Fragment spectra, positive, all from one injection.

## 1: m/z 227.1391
(86.0970, 999) "C5H12N+ loss of C6H7NO3"
(227.1392, 878) "C11H19N2O3+ precursor"
(100.1125, 248) "C6H14N+ loss of C5H5NO3"
(114.0552, 220) "C5H8NO2+ loss of C6H11NO"
(86.0607, 157) "C4H8NO+ loss of C7H11NO2"
(181.9505, 120)
(114.0919, 99) "C6H12NO+ loss of C5H7NO2"
(181.1336, 90) "C10H17N2O+ loss of CH2O2"
(163.9402, 87)
(131.9745, 84)
Annotation: C11H19N2O3+; most likely C11H18N2O3 as [M+H]+. No structure assigned. Likely class: Carboxylic acids and derivatives. Elutes at 5.3 min.
Possible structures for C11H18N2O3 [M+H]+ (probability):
cyclo(L-Leu-L-4-Hyp), CC(C)CC1NC(=O)C2CC(O)CN2C1=O: 10%
CC(C)CC1NC(=O)C2C(O)CCN2C1=O: 6%
CCC(C)C1NC(=O)C2CC(O)CN2C1=O: 4%
CCC(C)C1NC(=O)C2CCC(O)N2C1=O: 4%
none of these: 76%

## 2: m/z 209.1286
(153.1386, 999) "C9H17N2+ loss of C2O2"
(181.1334, 863) "C10H17N2O+ loss of CO"
(124.1121, 311) "C8H14N+ loss of C3H3NO2"
(209.1288, 288) "C11H17N2O2+ precursor"
(120.0809, 147) "C8H10N+ loss of C3H7NO2"
(114.0553, 119) "C5H8NO2+ loss of C6H9N"
(125.0712, 113) "C6H9N2O+ loss of C5H8O"
(111.0920, 88) "C6H11N2+ loss of C5H6O2"
(70.0659, 87) "C4H8N+ loss of C7H9NO2"
(126.1280, 78) "C8H16N+ loss of C3HNO2"
Annotation: Ion formula C11H17N2O2+; adduct and structure open. Elutes at 5.3 min.

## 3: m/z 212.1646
(70.0658, 999) "C4H8N+ loss of C8H14O2"
(97.0652, 935) "C6H9O+ loss of C6H13NO"
(212.1648, 678) "C12H22NO2+ precursor"
(195.1376, 570)
(71.0692, 563)
(86.0970, 495) "C5H12N+ loss of C7H10O2"
(87.1004, 334)
(124.0759, 253) "C7H10NO+ loss of C5H12O"
(184.1528, 227)
(139.1310, 154)
Annotation: Ion formula C12H22NO2+; adduct and structure open. Elutes at 5.3 min.

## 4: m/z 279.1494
(58.0660, 999) "C3H8N+"
(279.1509, 847) "C18H19N2O+ precursor"
(194.0965, 660) "C14H12N+ loss of C4H7NO"
(251.1540, 629)
(149.0233, 258)
(120.0811, 213) "C8H10N+ loss of C10H9NO"
(86.0609, 83) "C4H8NO+ loss of C14H11N"
(81.0706, 81) "C6H9+ loss of C12H10N2O"
(57.0708, 79) "C4H9+"
(236.1075, 72) "C16H14NO+ loss of C2H5N"
Annotation: Ion formula C18H19N2O+; adduct and structure open. Elutes at 5.3 min.
Possible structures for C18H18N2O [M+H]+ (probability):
CN1CCN2c3ccccc3Cc3ccccc3C2C1=O (in silico): 15%
none of these: 85%

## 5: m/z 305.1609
(219.0876, 999) "C10H11N4O2+ loss of C5H10O"
(305.1605, 494) "C15H21N4O3+ precursor"
(287.1499, 405)
(177.0773, 175) "C8H9N4O+ loss of C7H12O2"
(231.0874, 55)
(56.0503, 50) "C3H6N+"
(177.0650, 42)
(93.0578, 34)
(245.1030, 28)
(69.0706, 25)
Annotation: C15H21N4O3+; most likely C15H20N4O3 as [M+H]+. No structure assigned. Likely class: Benzene and substituted derivatives. Elutes at 5.3 min.
Possible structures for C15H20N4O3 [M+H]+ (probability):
CCC(C(C)O)n1ncn(-c2ccc(NC(C)=O)cc2)c1=O: 49%
none of these: 51%

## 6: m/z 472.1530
(472.1523, 999) "C20H24F2N3O8+ precursor"
(127.0355, 582)
(296.1203, 546) "C17H15FN3O+ loss of C3H9FO7"
(70.0407, 351)
(227.0877, 270)
(141.0178, 64)
(85.0290, 56) "C4H5O2+"
(181.0822, 42)
(179.0669, 37)
(209.0768, 35)
Annotation: C20H24F2N3O8+; most likely C20H23F2N3O8 as [M+H]+. No structure assigned. Likely class: Organooxygen compounds. Elutes at 5.4 min.
Possible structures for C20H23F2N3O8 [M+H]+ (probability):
O=C(O)C1OC(OCC2COC(Cn3cncn3)(c3ccc(F)cc3F)C2)C(O)C(O)C1O (in silico): 21%
none of these: 79%

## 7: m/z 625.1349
(304.0889, 999)
(607.1233, 644) "C24H26BrF2N8O4+ loss of H2O"
(512.0762, 384)
(320.0838, 343)
(184.0427, 274)
(138.0548, 156) "C7H8NO2+"
(400.0591, 156)
(335.1072, 149)
(316.0889, 139)
(185.0520, 124)
Annotation: Best formula C24H27BrF2N8O5 as [M+H]+; not identified further. Elutes at 5.4 min.

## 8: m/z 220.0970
(220.0968, 999) "C12H14NO3+ precursor"
(174.0914, 814) "C11H12NO+ loss of CH2O2"
(105.0703, 579) "C8H9+ loss of C4H5NO3"
(120.0809, 157) "C8H10N+ loss of C4H4O3"
(146.0965, 146) "C10H12N+ loss of C2H2O3"
(156.0807, 131) "C11H10N+ loss of CH2O2 + H2O"
(129.0700, 126) "C10H9+ loss of C2H5NO3"
(130.0656, 117) "C9H8N+ loss of C3H6O3"
(107.0496, 109) "C7H7O+ loss of C5H7NO2"
(103.0549, 95) "C8H7+ loss of C4H7NO3"
Annotation: Ion formula C12H14NO3+; adduct and structure open. Likely class: Carboxylic acids and derivatives. Elutes at 5.5 min.

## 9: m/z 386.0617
(386.0612, 999) "C15H14F2N3O5S+ precursor"
(126.0551, 408) "C6H8NO2+"
(138.0550, 304) "C7H8NO2+"
(185.0521, 242)
(110.0604, 223) "C6H8NO+"
(156.0655, 167)
(304.0890, 139)
(154.0496, 119)
(109.0652, 63) "C7H9O+"
(307.0759, 63)
Annotation: C15H14F2N3O5S+; most likely C15H13F2N3O5S as [M+H]+. No structure assigned. Likely class: Benzimidazoles. Elutes at 5.6 min.
Possible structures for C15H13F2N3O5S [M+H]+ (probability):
COc1c(CS(=O)(=O)c2nc3ccc(OC(F)F)cc3[nH]2)[nH]ccc1=O (in silico): 18%
none of these: 82%

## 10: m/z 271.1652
(130.0500, 999) "C5H8NO3+ loss of C8H15NO"
(84.0450, 535) "C4H6NO+ loss of C9H17NO3"
(147.0764, 387) "C5H11N2O3+ loss of C8H12O"
(129.0659, 294) "C5H9N2O2+ loss of C8H14O2"
(271.1654, 277) "C13H23N2O4+ precursor"
(55.0550, 261) "C4H7+"
(125.0962, 253) "C8H13O+ loss of C5H10N2O3"
(101.0713, 182) "C4H9N2O+ loss of C9H14O3"
(97.1016, 169) "C7H13+ loss of C6H10N2O4"
(83.0610, 128) "C4H7N2+ loss of C9H16O4"
Annotation: C13H23N2O4+; most likely C13H22N2O4 as [M+H]+. No structure assigned. Likely class: Carboxylic acids and derivatives. Elutes at 5.6 min.

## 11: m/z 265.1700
(265.1697, 999) "C18H21N2+ precursor"
(58.0659, 226) "C3H8N+"
(208.1119, 179) "C15H14N+ loss of C3H7N"
(263.1540, 68)
(70.0658, 53) "C4H8N+ loss of C14H13N"
(118.0653, 37) "C8H8N+ loss of C10H13N"
(222.1276, 27) "C16H16N+ loss of C2H5N"
(91.0547, 21) "C7H7+ loss of C11H14N2"
(146.0963, 21) "C10H12N+ loss of C8H9N"
(250.1459, 21)
Annotation: C18H21N2+; most likely C18H20N2 as [M+H]+. No structure assigned. Likely class: Benzazepines. Elutes at 5.6 min.
Possible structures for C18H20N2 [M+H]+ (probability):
[CH2-][NH+]1CCN2c3ccccc3Cc3ccccc3C2C1 (in silico): 18%
none of these: 82%

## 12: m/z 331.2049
(331.2047, 999) "C16H31N2O3S+ precursor"
(210.1851, 402) "C13H24NO+ loss of C3H7NO2S"
(268.1725, 188)
(97.0111, 108) "C5H5S+"
(251.1462, 88)
(95.0861, 82) "C7H11+"
(81.0705, 76) "C6H9+"
(286.1831, 69)
(314.1781, 67)
(67.0550, 47) "C5H7+"
Annotation: Ion formula C16H31N2O3S+; adduct and structure open. Likely class: Carboxylic acids and derivatives. Elutes at 5.6 min.

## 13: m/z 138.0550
(138.0550, 999) "C7H8NO2+ precursor"
(110.0602, 71) "C6H8NO+ loss of CO"
(120.0448, 53) "C7H6NO+ loss of H2O"
(96.0447, 27) "C5H6NO+ loss of C2H2O"
(136.0394, 27)
(82.0656, 21) "C5H8N+ loss of C2O2"
Annotation: Ion formula C7H8NO2+; adduct and structure open. Elutes at 5.6 min.

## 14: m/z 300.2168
(99.0445, 999) "C5H7O2+"
(300.2165, 559) "C16H30NO4+ precursor"
(85.0290, 140) "C4H5O2+"
(241.1431, 57)
(71.0498, 41) "C4H7O+"
(55.0551, 22)
(60.0817, 15)
(69.0706, 14)
(158.1174, 10)
Annotation: Ion formula C16H30NO4+; adduct and structure open. Likely class: Fatty Acyls. Elutes at 5.7 min.
Possible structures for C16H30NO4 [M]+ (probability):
[4-carboxy-3-[(E)-oct-2-enoyl]oxybutyl]-trimethylazanium, CCCCCC=CC(=O)OC(CC[N+](C)(C)C)CC(=O)O: 24%
none of these: 76%

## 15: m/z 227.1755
(86.0970, 999) "C5H12N+ loss of C7H11NO2"
(227.1756, 902) "C12H23N2O2+ precursor"
(182.1539, 287) "C11H20NO+ loss of CH3NO"
(181.9507, 182)
(163.9404, 174)
(114.0917, 144) "C6H12NO+ loss of C6H11NO"
(55.9352, 127)
(186.9557, 126)
(100.1124, 118) "C6H14N+ loss of C6H9NO2"
(154.1589, 117) "C10H20N+ loss of C2H3NO2"
Annotation: C12H23N2O2+; most likely C12H22N2O2 as [M+H]+. No structure assigned. Likely class: Carboxylic acids and derivatives. Elutes at 5.8 min.
Possible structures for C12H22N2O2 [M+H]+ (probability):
Cyclo(L-leucyl-leucyl), CC(C)CC1NC(=O)C(CC(C)C)NC1=O: 13%
cyclo(L-isoleucyl-isoleucyl), CCC(C)C1NC(=O)C(C(C)CC)NC1=O: 5%
Cyclo-(Leu-Ile), CCC(C)C1N=C(O)C(CC(C)C)N=C1O: 4%
none of these: 78%

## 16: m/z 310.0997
(310.0996, 999) "C14H14F2N3O3+ precursor"
(127.0355, 633) "C7H5F2+ loss of C7H9N3O3"
(70.0407, 523)
(195.0615, 243) "C11H9F2O+ loss of C3H5N3O2"
(241.0671, 174) "C12H11F2O3+ loss of C2H3N3"
(167.0668, 166) "C10H9F2+ loss of C4H5N3O3"
(223.0565, 102) "C12H9F2O2+ loss of C2H5N3O"
(85.0289, 83) "C4H5O2+"
(153.0513, 59) "C9H7F2+ loss of C5H7N3O3"
(141.0147, 34)
Annotation: C14H14F2N3O3+; most likely C14H13F2N3O3 as [M+H]+. No structure assigned. Likely class: Benzene and substituted derivatives. Elutes at 5.9 min.
Possible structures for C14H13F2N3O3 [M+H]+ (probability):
O=C(O)C1COC(Cn2cncn2)(c2ccc(F)cc2F)C1 (in silico): 19%
O=C(O)C1(C(O)(Cn2cncn2)c2ccc(F)cc2F)CC1: 5%
none of these: 76%

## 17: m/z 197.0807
(197.0807, 999) "C10H13O4+ precursor"
(154.0623, 345) "C8H10O3+•"
(151.0752, 267) "C9H11O2+ loss of CH2O2"
(169.0858, 197) "C9H13O3+ loss of CO"
(182.0573, 184) "C9H10O4+•"
(123.0805, 101) "C8H11O+ loss of C2H2O3"
(136.0520, 98) "C8H8O2+•"
(111.0443, 89) "C6H7O2+ loss of C4H6O2"
(137.0596, 67) "C8H9O2+ loss of C2H4O2"
(164.0467, 44) "C9H8O3+•"
Annotation: C10H13O4+; most likely C10H12O4 as [M+H]+. No structure assigned. Elutes at 5.9 min.
Possible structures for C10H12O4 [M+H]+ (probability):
2,6-dimethoxy-3,5-dimethylcyclohexa-2,5-diene-1,4-dione, COC1=C(C)C(=O)C(C)=C(OC)C1=O: 7%
Aurantiogliocladin, COC1=C(OC)C(=O)C(C)=C(C)C1=O: 5%
4,5-dimethoxy-3,6-dimethylcyclohexa-3,5-diene-1,2-dione, COC1=C(C)C(=O)C(=O)C(C)=C1OC: 4%
none of these: 84%

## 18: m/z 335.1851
(197.0809, 999) "C10H13O4+ loss of C9H14O"
(335.1842, 220) "C19H27O5+ precursor"
(81.0704, 109) "C6H9+"
(237.1125, 101) "C13H17O4+ loss of C6H10O"
(154.0624, 92)
(209.0805, 83)
(169.0858, 82) "C9H13O3+ loss of C10H14O2"
(123.1170, 75) "C9H15+"
(182.0567, 65)
(151.0751, 59) "C9H11O2+ loss of C10H16O3"
Annotation: Ion formula C19H27O5+; adduct and structure open. Likely class: Prenol lipids. Elutes at 6.0 min.

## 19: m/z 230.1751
(212.1643, 999) "C12H22NO2+ loss of H2O"
(149.1324, 174) "C11H17+ loss of CH7NO3"
(166.1591, 170) "C11H20N+ loss of CH2O2 + H2O"
(83.0861, 136) "C6H11+ loss of C6H13NO3"
(69.0706, 115) "C5H9+ loss of C7H15NO3"
(81.0705, 76) "C6H9+ loss of C6H15NO3"
(167.1431, 73) "C11H19O+ loss of CH5NO2"
(93.0704, 71) "C7H9+ loss of C5H15NO3"
(184.1694, 67) "C11H22NO+ loss of CH2O2"
(107.0859, 57) "C8H11+ loss of C4H13NO3"
Annotation: C12H24NO3+; most likely C12H23NO3 as [M+H]+. No structure assigned. Likely class: Fatty Acyls. Elutes at 6.1 min.
Possible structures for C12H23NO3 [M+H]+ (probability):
12-amino-12-oxododecanoic acid, NC(=O)CCCCCCCCCCC(=O)O (in silico): 21%
none of these: 79%

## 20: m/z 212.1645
(212.1644, 999) "C12H22NO2+ precursor"
(166.1589, 484) "C11H20N+ loss of CH2O2"
(149.1325, 401) "C11H17+ loss of CH5NO2"
(83.0861, 365) "C6H11+ loss of C6H11NO2"
(69.0706, 317) "C5H9+ loss of C7H13NO2"
(81.0706, 211) "C6H9+ loss of C6H13NO2"
(93.0704, 189) "C7H9+ loss of C5H13NO2"
(55.0550, 169) "C4H7+ loss of C8H15NO2"
(107.0859, 168) "C8H11+ loss of C4H11NO2"
(167.1432, 155) "C11H19O+ loss of CH3NO"
Annotation: Ion formula C12H22NO2+; adduct and structure open. Elutes at 6.1 min.
Possible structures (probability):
azacyclotridecane-2,13-dione, O=C1CCCCCCCCCCC(=O)N1 as [M+H]+: 16%
12-amino-12-oxododecanoic acid, NC(=O)CCCCCCCCCCC(=O)O as [M+H-H2O]+ (in silico): 9%
none of these: 75%

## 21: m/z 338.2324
(338.2322, 999) "C19H32NO4+ precursor"
(85.0290, 759) "C4H5O2+"
(93.0703, 186) "C7H9+"
(135.1168, 155) "C10H15+"
(60.0816, 134) "C3H10N+"
(79.0548, 90) "C6H7+"
(107.0858, 74) "C8H11+"
(81.0706, 60) "C6H9+"
(144.1015, 38) "C7H14NO2+ loss of C12H18O2"
(67.0549, 31) "C5H7+"
Annotation: [M+H]+ of CAR 12:3, C19H31NO4 (rule-based lipid annotation). Elutes at 6.1 min.

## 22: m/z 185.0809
(125.0599, 999) "C7H9O2+ loss of C2H4O2"
(153.0546, 930) "C8H9O3+ loss of CH4O"
(116.9721, 687)
(57.0343, 541) "C3H5O+ loss of C6H8O3"
(157.0861, 470) "C8H13O3+ loss of CO"
(114.9565, 426)
(167.0703, 424) "C9H11O3+ loss of H2O"
(132.9669, 424)
(126.0914, 407)
(135.0440, 353) "C8H7O2+ loss of CH6O2"
Annotation: Ion formula C9H13O4+; adduct and structure open. Elutes at 6.2 min.
Possible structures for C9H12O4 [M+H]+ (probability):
nigrosporione A, COC1=CC(=O)C2(C)COC(O)C12: 16%
Annularin H, CCC(=O)CC1OC(=O)C=C1OC: 9%
Luteopyroxin, COC1=CC(=O)OC2OCC(C)C12: 8%
none of these: 67%

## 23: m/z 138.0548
(138.0550, 999) "C7H8NO2+ precursor"
(110.0602, 92) "C6H8NO+ loss of CO"
(120.0455, 70) "C7H6NO+ loss of H2O"
(82.0656, 60) "C5H8N+ loss of C2O2"
(96.0452, 50) "C5H6NO+ loss of C2H2O"
(86.0839, 49)
Annotation: Ion formula C7H8NO2+; adduct and structure open. Elutes at 6.2 min.

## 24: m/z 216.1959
(163.1481, 999) "C12H19+ loss of 2 H2O + NH3"
(181.1588, 661) "C12H21O+ loss of H2O + NH3"
(83.0862, 641) "C6H11+ loss of C6H15NO2"
(69.0706, 482) "C5H9+ loss of C7H17NO2"
(97.1017, 481) "C7H13+ loss of C5H13NO2"
(55.0551, 444) "C4H7+ loss of C8H19NO2"
(198.1852, 348) "C12H24NO+ loss of H2O"
(81.0705, 331) "C6H9+ loss of C6H17NO2"
(121.1016, 273) "C9H13+ loss of C3H13NO2"
(57.0707, 257) "C4H9+ loss of C8H17NO2"
Annotation: Ion formula C12H26NO2+; adduct and structure open. Elutes at 6.2 min.

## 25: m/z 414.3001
(414.2996, 999) "C26H40NO3+ precursor"
(76.0399, 153) "C2H6NO2+"
(81.0705, 102) "C6H9+"
(107.0859, 78) "C8H11+"
(119.0858, 77) "C9H11+"
(201.1637, 77) "C15H21+"
(339.2678, 77)
(95.0859, 74) "C7H11+"
(147.1167, 70) "C11H15+"
(215.1792, 70)
Annotation: Ion formula C26H40NO3+; adduct and structure open. Likely class: Steroids and steroid derivatives. Elutes at 6.6 min.

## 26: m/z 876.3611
(876.3600, 999) "C43H50F2N8O10+ precursor"
(127.0355, 728)
(278.1096, 340) "C17H13FN3+"
(685.3058, 324)
(209.0771, 131)
(257.1388, 91)
(229.1084, 64)
(301.1657, 54) "C15H25O6+"
(861.3376, 54)
(425.1767, 54)
Annotation: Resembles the [M]+ spectrum of Posaconazole (CCC(C(C)O)n1ncn(-c2ccc(N3CCN(c4ccc(OCC5COC(Cn6cncn6)(c6ccc(F)cc6F)C5)cc4)CC3)cc2)c1=O, m/z 700.3292); the precursor differs by +C6H8O6. That gives C43H50F2N8O10+. The link is tentative. Elutes at 6.7 min.

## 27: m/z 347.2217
(347.2212, 999) "C21H31O4+ precursor"
(165.0910, 727) "C10H13O2+ loss of C11H18O2"
(329.2104, 367)
(203.1064, 334)
(311.2013, 110) "C21H27O2+ loss of 2 H2O"
(177.0909, 108) "C11H13O2+ loss of C10H18O2"
(205.1224, 107) "C13H17O2+ loss of C8H14O2"
(303.0220, 95)
(217.1219, 88)
(81.0704, 84) "C6H9+"
Annotation: C21H31O4+; most likely C21H30O4 as [M+H]+. No structure assigned. Elutes at 6.8 min.
Possible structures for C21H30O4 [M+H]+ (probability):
Cc1c(C)c2c(c(C)c1O)C=CC(C)(CCCC(C)CCC(=O)O)O2 (in silico): 13%
none of these: 87%

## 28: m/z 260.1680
(196.1696, 999) "C12H22NO+ loss of CH4OS"
(69.0706, 225) "C5H9+ loss of C8H17NO2S"
(98.0605, 216) "C5H8NO+ loss of C8H18OS"
(260.1680, 148) "C13H26NO2S+ precursor"
(55.0187, 129) "C3H3O+"
(153.1274, 125) "C10H17O+ loss of C3H9NOS"
(108.0481, 89) "C3H10NOS+ loss of C10H16O"
(83.0861, 76) "C6H11+ loss of C7H15NO2S"
(135.1169, 41) "C10H15+ loss of C3H11NO2S"
(242.1571, 34)
Annotation: C13H26NO2S+; most likely C13H25NO2S as [M+H]+. No structure assigned. Elutes at 6.8 min.

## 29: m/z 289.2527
(289.2523, 999) "C20H33O+ precursor"
(203.1793, 659) "C15H23+ loss of C5H10O"
(121.1015, 587) "C9H13+ loss of C11H20O"
(149.1325, 583) "C11H17+ loss of C9H16O"
(107.0859, 580) "C8H11+ loss of C12H22O"
(109.1017, 547) "C8H13+ loss of C12H20O"
(81.0705, 478) "C6H9+"
(93.0704, 476) "C7H9+ loss of C13H24O"
(127.1118, 450) "C8H15O+ loss of C12H18"
(271.2417, 417)
Annotation: Ion formula C20H33O+; adduct and structure open. Elutes at 6.8 min.

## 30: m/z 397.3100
(397.3097, 999) "C27H41O2+ precursor"
(81.0705, 223) "C6H9+"
(159.1169, 147) "C12H15+"
(145.1010, 146) "C11H13+"
(95.0860, 135) "C7H11+"
(105.0702, 125) "C8H9+"
(133.1009, 108) "C10H13+"
(107.0859, 84) "C8H11+"
(67.0551, 78) "C5H7+"
(147.1168, 75) "C11H15+"
Annotation: Ion formula C27H41O2+; adduct and structure open. Likely class: Steroids and steroid derivatives. Elutes at 7.7 min.
Possible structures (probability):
3beta,7alpha-Dihydroxy-5-cholestenoate, CC(CCCC(C)C1CCC2C3C(O)C=C4CC(O)CCC4(C)C3CCC12C)C(=O)O as [M+H-2H2O]+: 22%
CC(CCCC(C)C1CCC2C3C=CC4=CC(O)CCC4(C)C3CCC12C)C(=O)O as [M+H-H2O]+: 4%
3beta,4beta-dihydroxycholest-5-en-26-oate, CC(CCCC(C)C1CCC2C3CC=C4C(O)C(O)CCC4(C)C3CCC12C)C(=O)O as [M+H-2H2O]+: 4%
none of these: 70%

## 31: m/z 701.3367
(701.3361, 999) "C37H43F2N8O4+ precursor"
(127.0355, 172) "C7H5F2+"
(614.2932, 100)
(148.0755, 86)
(546.2304, 72) "C28H28F2N8O2+•"
(683.3253, 68)
(203.0925, 67)
(70.0407, 61)
(344.1442, 60)
(174.0913, 55)
Annotation: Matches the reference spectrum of Posaconazole. Formula C37H42F2N8O4, ion [M+H]+, structure C(CC)(C(C)O)n1ncn(-c2ccc(N3CCN(c4ccc(OCC5COC(Cn6cncn6)(c6ccc(F)cc6F)C5)cc4)CC3)cc2)c1=O. Compound class: Organoheterocyclic compounds > Diazinanes. Elutes at 7.7 min.

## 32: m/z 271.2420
(271.2427, 999) "C20H31+ precursor"
(95.0861, 327) "C7H11+ loss of C13H20"
(109.1014, 276) "C8H13+ loss of C12H18"
(69.0706, 202) "C5H9+"
(81.0706, 181) "C6H9+ loss of C14H22"
(159.1170, 180) "C12H15+ loss of C8H16"
(119.0859, 167) "C9H11+ loss of C11H20"
(161.1325, 160) "C12H17+ loss of C8H14"
(215.1792, 160)
(121.1014, 158) "C9H13+ loss of C11H18"
Annotation: Ion formula C20H31+; adduct and structure open. Elutes at 8.1 min.

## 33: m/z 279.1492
(279.1489, 999) "C18H19N2O+ precursor"
(194.0964, 463) "C14H12N+ loss of C4H7NO"
(86.0606, 305) "C4H8NO+ loss of C14H11N"
(236.1068, 262)
(58.0660, 188) "C3H8N+"
(208.1119, 125) "C15H14N+ loss of C3H5NO"
(251.1538, 103)
(179.0855, 101) "C14H11+ loss of C4H8N2O"
(220.1119, 83) "C16H14N+ loss of C2H5NO"
(106.0656, 26) "C7H8N+ loss of C11H11NO"
Annotation: Ion formula C18H19N2O+; adduct and structure open. Elutes at 8.3 min.
Possible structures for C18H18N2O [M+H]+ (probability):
CN1CCN2c3ccccc3Cc3ccccc3C2C1=O (in silico): 15%
none of these: 85%

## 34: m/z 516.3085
(516.3079, 999) "C26H47NO7P+ precursor"
(184.0732, 654) "C5H15NO4P+"
(104.1074, 620) "C5H14NO+"
(86.0970, 392) "C5H12N+"
(125.0000, 208) "C2H6O4P+"
(60.0816, 135) "C3H10N+"
(71.0736, 43)
(98.9845, 28) "H4O4P+"
(498.2972, 27)
(67.0548, 18)
Annotation: lysophosphatidylcholine; LPC 18:4; C26H46NO7P; [M+H]+. Elutes at 8.7 min.

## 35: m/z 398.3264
(85.0290, 999) "C4H5O2+"
(398.3261, 820) "C23H44NO4+ precursor"
(60.0816, 120) "C3H10N+"
(184.0732, 70)
(378.2430, 62)
(86.0971, 49) "C5H12N+"
(55.0549, 27)
(81.0703, 27)
(57.0342, 25)
(69.0706, 25)
Annotation: Ion formula C23H44NO4+; adduct and structure open. Likely class: Fatty Acyls. Elutes at 9.1 min.

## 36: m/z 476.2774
(476.2769, 999) "C23H43NO7P+ precursor"
(458.2664, 196)
(335.2579, 177)
(62.0609, 133) "C2H8NO+"
(67.0550, 95) "C5H7+"
(95.0861, 80) "C7H11+"
(93.0705, 80) "C7H9+"
(81.0706, 80) "C6H9+"
(79.0549, 57) "C6H7+"
(107.0859, 49) "C8H11+"
Annotation: Lipid: LPE 18:3 (C23H42NO7P, [M+H]+). Elutes at 9.2 min.

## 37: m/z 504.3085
(504.3071, 999) "C25H47NO7P+ precursor"
(486.2977, 147)
(363.2892, 122)
(62.0609, 108) "C2H8NO+"
(67.0550, 88) "C5H7+"
(81.0705, 82) "C6H9+"
(93.0704, 72) "C7H9+"
(95.0861, 66) "C7H11+"
(86.0970, 50)
(79.0549, 46) "C6H7+"
Annotation: lysophosphatidylethanolamine; LPE 20:3; C25H46NO7P; [M+H]+. Double-bond position and branching are not determined. Elutes at 10.7 min.

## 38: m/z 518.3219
(518.3216, 999) "C24H50NNaO7P+ precursor"
(104.1074, 543) "C5H14NO+"
(459.2478, 215)
(86.0970, 164) "C5H12N+"
(146.9818, 148) "C2H5NaO4P+"
(313.2735, 105)
(57.0707, 36) "C4H9+"
(60.0816, 30) "C3H10N+"
(71.0861, 23) "C5H11+"
(71.0737, 22)
Annotation: Lipid LPC 16:0 (C24H50NO7P, [M+Na]+), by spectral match. The spectrum gives chain length, not branching or attachment site. Belongs to lysophosphatidylcholine. Elutes at 11.0 min.

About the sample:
Organism: Homo sapiens
Study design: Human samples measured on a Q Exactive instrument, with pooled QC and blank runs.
Sample: method: Q Exactive
Project: data grenoble-08-06-2020-blabla
